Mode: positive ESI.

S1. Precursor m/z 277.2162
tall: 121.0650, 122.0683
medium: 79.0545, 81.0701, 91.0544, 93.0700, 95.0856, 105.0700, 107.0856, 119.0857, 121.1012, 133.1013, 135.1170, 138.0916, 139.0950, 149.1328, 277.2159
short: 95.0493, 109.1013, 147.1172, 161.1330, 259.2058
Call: Assigned ions: 121.1012 C9H13+, 121.0650 C8H9O+, 107.0856 C8H11+, 93.0700 C7H9+, 81.0701 C6H9+, 79.0545 C6H7+. The ion is C18H29O2+. Observed at 11.0 min.

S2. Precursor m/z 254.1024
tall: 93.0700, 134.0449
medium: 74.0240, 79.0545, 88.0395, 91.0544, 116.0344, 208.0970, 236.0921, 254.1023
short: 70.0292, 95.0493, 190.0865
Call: Peaks explained: 134.0449 C4H8NO4+, 93.0700 C7H9+, 88.0395 C3H6NO2+. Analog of Phenylacetylaspartic acid (O=C(O)CC(NC(=O)Cc1ccccc1)C(=O)O); mass difference +2.0157, +H2. Likely C12H15NO5, observed as [M+H]+. Suggests two more hydrogens (a reduced form). Treat the relationship as a lead only. Observed at 10.7 min.

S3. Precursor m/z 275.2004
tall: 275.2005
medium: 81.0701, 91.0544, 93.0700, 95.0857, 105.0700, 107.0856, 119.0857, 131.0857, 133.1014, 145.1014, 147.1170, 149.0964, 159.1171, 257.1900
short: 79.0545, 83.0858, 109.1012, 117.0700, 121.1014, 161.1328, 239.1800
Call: Main product ions: 133.1014 C10H13+, 105.0700 C8H9+. The ion is C18H27O2+. Observed at 10.8 min.

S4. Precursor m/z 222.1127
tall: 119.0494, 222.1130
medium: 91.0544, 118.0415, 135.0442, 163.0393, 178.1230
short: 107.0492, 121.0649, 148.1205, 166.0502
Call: Fragment formulas: 178.1230 C11H16NO+, 135.0442 C8H7O2+, 119.0494 C8H7O+, 91.0544 C7H7+. The ion is C12H16NO3+. Observed at 10.8 min.

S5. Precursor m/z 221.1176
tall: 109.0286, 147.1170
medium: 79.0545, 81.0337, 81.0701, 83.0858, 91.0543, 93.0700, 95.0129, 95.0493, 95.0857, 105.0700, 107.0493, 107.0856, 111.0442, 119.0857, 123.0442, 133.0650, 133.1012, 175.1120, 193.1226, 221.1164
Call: Fragments: 147.1170 C11H15+, 119.0857 C9H11+, 109.0286 C6H5O2+, 105.0700 C8H9+. The ion is C13H17O3+. Observed at 10.8 min.

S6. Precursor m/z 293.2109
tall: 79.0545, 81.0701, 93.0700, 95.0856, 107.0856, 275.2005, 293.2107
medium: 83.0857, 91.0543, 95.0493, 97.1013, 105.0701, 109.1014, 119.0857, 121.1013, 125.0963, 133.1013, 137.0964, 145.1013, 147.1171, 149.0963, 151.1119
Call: Fragments: 275.2005 C18H27O2+, 107.0856 C8H11+, 79.0545 C6H7+. The ion is C18H29O3+. Observed at 10.9 min.

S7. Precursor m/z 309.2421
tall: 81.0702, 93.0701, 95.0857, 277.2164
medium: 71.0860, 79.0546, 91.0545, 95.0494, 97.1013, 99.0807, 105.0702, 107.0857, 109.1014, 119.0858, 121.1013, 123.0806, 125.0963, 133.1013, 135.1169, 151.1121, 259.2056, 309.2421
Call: Assigned ions: 277.2164 C18H29O2+, 81.0702 C6H9+. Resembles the [M+H]+ spectrum of FA 18:3;O (m/z 295.2268); the precursor differs by +CH2. So [M+H]+ of C19H32O3. Likely change: one more CH2 (methylated form or homolog). The formula is firmer than the structure. Observed at 10.9 min.

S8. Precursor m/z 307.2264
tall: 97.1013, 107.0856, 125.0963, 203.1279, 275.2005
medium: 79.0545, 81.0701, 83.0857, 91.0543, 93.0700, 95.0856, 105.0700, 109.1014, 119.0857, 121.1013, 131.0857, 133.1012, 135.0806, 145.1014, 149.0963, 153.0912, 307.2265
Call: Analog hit: FA 18:2;O3 | [M+H-2H2O]+ | delta +14.0157 | +CH2. Ion formula C19H31O3+. Likely change: one more CH2 (methylated form or homolog). Treat the relationship as a lead only. Observed at 10.8 min.

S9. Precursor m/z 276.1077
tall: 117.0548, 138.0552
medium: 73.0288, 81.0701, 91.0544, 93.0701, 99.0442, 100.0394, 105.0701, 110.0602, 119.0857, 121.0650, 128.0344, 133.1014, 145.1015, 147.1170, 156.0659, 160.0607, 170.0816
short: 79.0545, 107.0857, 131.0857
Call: Main product ions: 160.0607 C6H10NO4+, 138.0552 C7H8NO2+, 117.0548 C5H9O3+, 105.0701 C8H9+, 99.0442 C5H7O2+, 73.0288 C3H5O2+. Best ion formula, uncertain: C11H18NO7+. Observed at 10.9 min.

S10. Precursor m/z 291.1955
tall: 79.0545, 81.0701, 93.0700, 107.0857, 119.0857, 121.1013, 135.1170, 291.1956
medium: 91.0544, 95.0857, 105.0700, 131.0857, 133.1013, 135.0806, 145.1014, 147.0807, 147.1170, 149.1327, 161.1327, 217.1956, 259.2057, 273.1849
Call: Main product ions: 121.1013 C9H13+, 119.0857 C9H11+, 107.0857 C8H11+, 93.0700 C7H9+, 81.0701 C6H9+, 79.0545 C6H7+. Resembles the [M+H-H2O]+ spectrum of FA 18:4+1O (CCC=CCC1C(=O)C=CC1CCCCCCCC(=O)O, m/z 275.2006); the precursor differs by +O. That gives C18H27O3+. Most simply an extra oxygen (hydroxylated or oxidized form), position undetermined. The formula is firmer than the structure. Observed at 10.7 min.

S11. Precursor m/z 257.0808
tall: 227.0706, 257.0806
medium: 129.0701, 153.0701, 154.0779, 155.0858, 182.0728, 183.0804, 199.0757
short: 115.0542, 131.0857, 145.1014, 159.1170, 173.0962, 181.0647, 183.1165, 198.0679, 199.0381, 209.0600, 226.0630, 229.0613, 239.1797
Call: Assigned ions: 227.0706 C14H11O3+, 183.0804 C13H11O+, 155.0858 C12H11+, 153.0701 C12H9+. The ion is C15H13O4+. Observed at 10.8 min.

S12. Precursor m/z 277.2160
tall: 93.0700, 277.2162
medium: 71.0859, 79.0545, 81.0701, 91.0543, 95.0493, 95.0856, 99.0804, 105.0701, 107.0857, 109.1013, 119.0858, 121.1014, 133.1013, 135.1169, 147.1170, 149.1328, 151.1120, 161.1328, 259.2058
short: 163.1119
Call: The ion is C18H29O2+. Observed at 10.8 min.

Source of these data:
Species: Solanum lycopersicum
Instrument: Q Exactive
Study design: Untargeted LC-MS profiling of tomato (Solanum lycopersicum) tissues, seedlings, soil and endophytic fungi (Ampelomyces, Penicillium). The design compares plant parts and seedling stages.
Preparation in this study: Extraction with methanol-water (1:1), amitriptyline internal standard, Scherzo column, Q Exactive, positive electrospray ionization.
Material: Endocarp
Extract: methanol-water (1:1)
Method: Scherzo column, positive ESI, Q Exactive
Title: Tomato Endophyte Positive Mode
Keywords: Tomato, Endophyte
Repository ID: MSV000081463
